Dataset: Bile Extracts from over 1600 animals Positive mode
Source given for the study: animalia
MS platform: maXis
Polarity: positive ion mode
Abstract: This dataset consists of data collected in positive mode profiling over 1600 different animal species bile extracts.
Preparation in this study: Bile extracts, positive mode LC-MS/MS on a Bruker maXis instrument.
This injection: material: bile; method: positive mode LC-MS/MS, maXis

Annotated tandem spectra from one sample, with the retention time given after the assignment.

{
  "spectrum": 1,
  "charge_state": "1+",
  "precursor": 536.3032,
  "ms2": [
  {"moz": 126.023, "i": 0.74, "label": "C2H8NO3S+"},
  {"moz": 131.088, "i": 0.25, "label": "C7H15S+"},
  {"moz": 143.089, "i": 0.34, "label": "C8H15S+"},
  {"moz": 145.102, "i": 0.52, "label": "C11H13+"},
  {"moz": 159.118, "i": 0.34, "label": "C12H15+"},
  {"moz": 171.117, "i": 0.41, "label": "C13H15+"},
  {"moz": 173.097, "i": 0.51, "label": "C12H13O+"},
  {"moz": 173.135, "i": 0.24, "label": "C10H21S+"},
  {"moz": 183.116, "i": 0.22, "label": "C14H15+"},
  {"moz": 185.130, "i": 0.35},
  {"moz": 209.131, "i": 0.51, "label": "C16H17+"},
  {"moz": 225.128, "i": 0.37, "label": "C16H17O+"},
  {"moz": 227.144, "i": 0.25, "label": "C16H19O+"},
  {"moz": 237.164, "i": 0.24, "label": "C18H21+"},
  {"moz": 241.196, "i": 0.54, "label": "C18H25+"},
  {"moz": 249.163, "i": 0.51, "label": "C19H21+"},
  {"moz": 250.112, "i": 0.33, "label": "C10H20NO4S+"},
  {"moz": 267.174, "i": 1.00, "label": "C19H23O+"},
  {"moz": 268.178, "i": 0.25},
  {"moz": 269.191, "i": 0.24, "label": "C19H25O+"},
  {"moz": 295.203, "i": 0.25},
  {"moz": 365.282, "i": 0.34, "label": "C26H37O+"},
  {"moz": 375.265, "i": 0.36},
  {"moz": 393.279, "i": 0.98, "label": "C27H37O2+"},
  {"moz": 394.279, "i": 0.40, "label": "C23H40NO2S+"},
  {"moz": 500.282, "i": 0.22, "label": "C29H42NO4S+ loss of 2 H2O"},
  {"moz": 518.296, "i": 0.36, "label": "C29H44NO5S+ loss of H2O"},
  {"moz": 519.293, "i": 0.23}
]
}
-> Ion formula C29H46NO6S+; adduct and structure open. Likely class: Steroids and steroid derivatives. Estimated probability 0.95. Elutes at 5.0 min.

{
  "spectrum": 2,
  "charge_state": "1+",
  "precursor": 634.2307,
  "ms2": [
  {"moz": 126.026, "i": 0.06},
  {"moz": 148.005, "i": 1.00},
  {"moz": 149.001, "i": 0.04},
  {"moz": 149.998, "i": 0.07, "label": "C5H5NNaOS+"},
  {"moz": 228.030, "i": 0.05},
  {"moz": 335.242, "i": 0.08},
  {"moz": 357.217, "i": 0.06},
  {"moz": 358.219, "i": 0.06},
  {"moz": 375.229, "i": 0.10},
  {"moz": 393.235, "i": 0.14},
  {"moz": 482.231, "i": 0.27},
  {"moz": 483.244, "i": 0.07},
  {"moz": 500.241, "i": 0.27},
  {"moz": 501.229, "i": 0.08},
  {"moz": 516.208, "i": 0.06},
  {"moz": 516.238, "i": 0.06},
  {"moz": 518.261, "i": 0.35},
  {"moz": 519.197, "i": 0.05},
  {"moz": 519.258, "i": 0.09},
  {"moz": 534.219, "i": 0.24},
  {"moz": 535.206, "i": 0.07},
  {"moz": 536.261, "i": 0.88},
  {"moz": 537.267, "i": 0.26},
  {"moz": 538.206, "i": 0.05},
  {"moz": 538.268, "i": 0.07},
  {"moz": 552.231, "i": 0.19},
  {"moz": 554.273, "i": 0.10, "label": "C26H45NNaO8S+ loss of SO3"},
  {"moz": 555.285, "i": 0.07}
]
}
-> C26H45NNaO11S2+; most likely C26H45NO11S2 as [M+Na]+. No structure assigned. Likely class: Steroids and steroid derivatives. Estimated probability 0.94. Elutes at 3.2 min.
Possible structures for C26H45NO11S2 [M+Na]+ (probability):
  CC(CCC(=O)NCCS(=O)(=O)O)C1C(O)CC2C3C(O)CC4CC(OS(=O)(=O)O)CCC4(C)C3CC(O)C21C (in silico) (0.08)
  CC(CCC(=O)NCCS(=O)(=O)O)C1CCC2C3C(O)C(O)C4CC(OS(=O)(=O)O)CCC4(C)C3CC(O)C12C (in silico) (0.04)
  CC12CCC(OS(=O)(=O)O)CC1CC(O)C1C2CC(O)C2(C)C(C(CO)CCC(=O)NCCS(=O)(=O)O)CCC12 (in silico) (0.03)
  something else (0.85)

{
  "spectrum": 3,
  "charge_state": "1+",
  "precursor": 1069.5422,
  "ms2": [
  {"moz": 462.176, "i": 0.09},
  {"moz": 462.264, "i": 1.00},
  {"moz": 463.265, "i": 0.22},
  {"moz": 480.277, "i": 0.66},
  {"moz": 481.275, "i": 0.16},
  {"moz": 498.287, "i": 0.59},
  {"moz": 499.255, "i": 0.08},
  {"moz": 499.296, "i": 0.26},
  {"moz": 502.292, "i": 0.11},
  {"moz": 504.309, "i": 0.14},
  {"moz": 516.297, "i": 0.44},
  {"moz": 517.300, "i": 0.15},
  {"moz": 520.274, "i": 0.19},
  {"moz": 520.312, "i": 0.22},
  {"moz": 538.194, "i": 0.09},
  {"moz": 538.281, "i": 0.49},
  {"moz": 539.276, "i": 0.17},
  {"moz": 539.325, "i": 0.10},
  {"moz": 540.274, "i": 0.09},
  {"moz": 554.264, "i": 0.10},
  {"moz": 556.316, "i": 0.09},
  {"moz": 1033.508, "i": 0.16},
  {"moz": 1034.512, "i": 0.11, "label": "C52H85KNO13S2+ loss of H2O + NH3"},
  {"moz": 1051.516, "i": 0.17},
  {"moz": 1052.546, "i": 0.14},
  {"moz": 1053.570, "i": 0.12},
  {"moz": 1054.600, "i": 0.11},
  {"moz": 1069.533, "i": 0.09}
]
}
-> Ion formula C52H90KN2O14S2+; adduct and structure open. Another ion of the same compound would help confirm this. Estimated probability 0.93. Elutes at 4.4 min.

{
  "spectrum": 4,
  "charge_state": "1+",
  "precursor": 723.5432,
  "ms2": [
  {"moz": 146.983, "i": 0.41},
  {"moz": 158.968, "i": 0.06},
  {"moz": 184.031, "i": 0.05},
  {"moz": 184.074, "i": 0.40},
  {"moz": 184.900, "i": 0.04},
  {"moz": 200.940, "i": 0.04},
  {"moz": 226.964, "i": 0.04},
  {"moz": 231.127, "i": 0.05},
  {"moz": 244.979, "i": 0.04},
  {"moz": 350.850, "i": 0.05},
  {"moz": 401.256, "i": 0.04},
  {"moz": 417.825, "i": 0.05},
  {"moz": 500.431, "i": 0.05},
  {"moz": 500.465, "i": 0.05},
  {"moz": 540.350, "i": 0.04},
  {"moz": 540.408, "i": 0.19},
  {"moz": 540.471, "i": 1.00},
  {"moz": 541.357, "i": 0.05},
  {"moz": 541.412, "i": 0.06},
  {"moz": 541.482, "i": 0.56},
  {"moz": 542.484, "i": 0.28},
  {"moz": 543.490, "i": 0.05},
  {"moz": 664.468, "i": 0.47, "label": "C36H68NNaO6P+ loss of C3H9N"},
  {"moz": 665.469, "i": 0.33, "label": "C35H67N2NaO6P+ loss of C4H10"},
  {"moz": 666.414, "i": 0.06},
  {"moz": 666.475, "i": 0.14},
  {"moz": 667.476, "i": 0.04},
  {"moz": 723.541, "i": 0.29, "label": "C39H77N2NaO6P+ (precursor)"}
]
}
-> C39H77N2NaO6P+; most likely C39H77N2O6P as [M+Na]+. No structure assigned. Likely class: Sphingolipids. Estimated probability 0.95. Elutes at 8.2 min.

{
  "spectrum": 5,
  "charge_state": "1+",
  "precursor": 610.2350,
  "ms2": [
  {"moz": 126.023, "i": 0.54, "label": "C2H8NO3S+"},
  {"moz": 133.102, "i": 0.13, "label": "C10H13+"},
  {"moz": 145.103, "i": 0.14, "label": "C11H13+"},
  {"moz": 147.120, "i": 0.14, "label": "C8H19S+"},
  {"moz": 161.096, "i": 0.51, "label": "C11H13O+"},
  {"moz": 189.089, "i": 0.23},
  {"moz": 208.063, "i": 0.82, "label": "C7H14NO4S+"},
  {"moz": 243.138, "i": 0.15, "label": "C16H19O2+"},
  {"moz": 286.110, "i": 0.99},
  {"moz": 288.118, "i": 0.12},
  {"moz": 309.222, "i": 0.15, "label": "C22H29O+"},
  {"moz": 314.109, "i": 0.20},
  {"moz": 315.218, "i": 0.14},
  {"moz": 323.229, "i": 0.21},
  {"moz": 328.122, "i": 0.15},
  {"moz": 333.219, "i": 0.77, "label": "C24H29O+"},
  {"moz": 334.227, "i": 0.22},
  {"moz": 351.232, "i": 1.00, "label": "C24H31O2+"},
  {"moz": 352.232, "i": 0.27},
  {"moz": 369.241, "i": 0.98, "label": "C24H33O3+"},
  {"moz": 370.245, "i": 0.20},
  {"moz": 458.232, "i": 0.29},
  {"moz": 476.204, "i": 0.17},
  {"moz": 476.246, "i": 0.46},
  {"moz": 477.235, "i": 0.15},
  {"moz": 494.253, "i": 0.77},
  {"moz": 495.263, "i": 0.25},
  {"moz": 512.267, "i": 0.23, "label": "C26H42NO7S+ loss of H2O4S"}
]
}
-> Ion formula C26H44NO11S2+; adduct and structure open. Likely class: Steroids and steroid derivatives. Estimated probability 0.90. Elutes at 3.1 min.
